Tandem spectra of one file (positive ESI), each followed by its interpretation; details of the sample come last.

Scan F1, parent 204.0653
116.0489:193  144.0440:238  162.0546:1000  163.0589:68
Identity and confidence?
Likely formula C11H9NO3 ([M+H]+, ion C11H10NO3+). Likely class: Quinolines and derivatives. (p = 0.99). It comes off at 3.4 min.
Assigned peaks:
162.0546 C9H8NO2+ (C2H2O lost)
144.0440 C9H6NO+ (C2H4O2 lost)
116.0489 C8H6N+ (C3H4O3 lost)
Possible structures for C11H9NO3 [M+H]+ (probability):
(2-oxo-1H-quinolin-8-yl) acetate, CC(=O)Oc1cccc2ccc(=O)[nH]c12 (15%)
none of these (85%)

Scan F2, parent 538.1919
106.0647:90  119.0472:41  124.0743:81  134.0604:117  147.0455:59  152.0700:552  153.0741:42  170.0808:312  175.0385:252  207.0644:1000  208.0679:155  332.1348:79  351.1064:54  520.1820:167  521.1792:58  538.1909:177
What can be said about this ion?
Likely formula C25H31NO12 ([M+H]+, ion C25H32NO12+). (p = 0.97). It comes off at 3.5 min.
Assigned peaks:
538.1909 C25H32NO12+ precursor
520.1820 C25H30NO11+ (H2O lost)
351.1064 C17H19O8+
332.1348 C14H22NO8+
207.0644 C11H11O4+
175.0385 C10H7O3+
170.0808 C8H12NO3+
152.0700 C8H10NO2+
134.0604 C8H8NO+
106.0647 C7H8N+
Possible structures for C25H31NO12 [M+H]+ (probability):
COc1cc(C=CC(=O)OCC2OC(OCc3cnc(C)c(O)c3CO)C(O)C(O)C2O)cc(OC)c1O (in silico) (19%)
none of these (81%)

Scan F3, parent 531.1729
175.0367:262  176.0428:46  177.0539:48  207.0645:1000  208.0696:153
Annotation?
Composition C23H31O14+; not identified further. Likely class: Cinnamic acids and derivatives. (p = 1.00). It comes off at 3.6 min.
Assigned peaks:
207.0645 C11H11O4+
177.0539 C10H9O3+

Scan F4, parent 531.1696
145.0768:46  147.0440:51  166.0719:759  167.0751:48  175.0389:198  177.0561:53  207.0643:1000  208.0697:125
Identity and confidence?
Composition C23H31O14+; not identified further. (p = 0.95). It comes off at 3.7 min.
Assigned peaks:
207.0643 C11H11O4+
175.0389 C10H7O3+
147.0440 C9H7O2+
Possible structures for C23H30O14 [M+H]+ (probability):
COc1cc(C=CC(=O)OCC2OC(OC(C)(CC(=O)O)CC(=O)O)C(O)C(O)C2O)cc(OC)c1O (in silico) (13%)
none of these (87%)

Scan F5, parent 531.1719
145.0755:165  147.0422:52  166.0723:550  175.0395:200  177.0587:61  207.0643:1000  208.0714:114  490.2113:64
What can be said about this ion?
Composition C23H31O14+; not identified further. (p = 0.95). It comes off at 3.7 min.
Assigned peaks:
207.0643 C11H11O4+
175.0395 C10H7O3+
Possible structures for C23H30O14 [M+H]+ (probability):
COc1cc(C=CC(=O)OCC2OC(OC(C)(CC(=O)O)CC(=O)O)C(O)C(O)C2O)cc(OC)c1O (in silico) (13%)
none of these (87%)

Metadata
Source given for the study: food metagenome
Instrument: maXis
Material: Cut N Clean Greens Kale
Method: dilution 1x
Project: GFOP - subsets - Qemistree
Keywords: food, global foodomics
Accession: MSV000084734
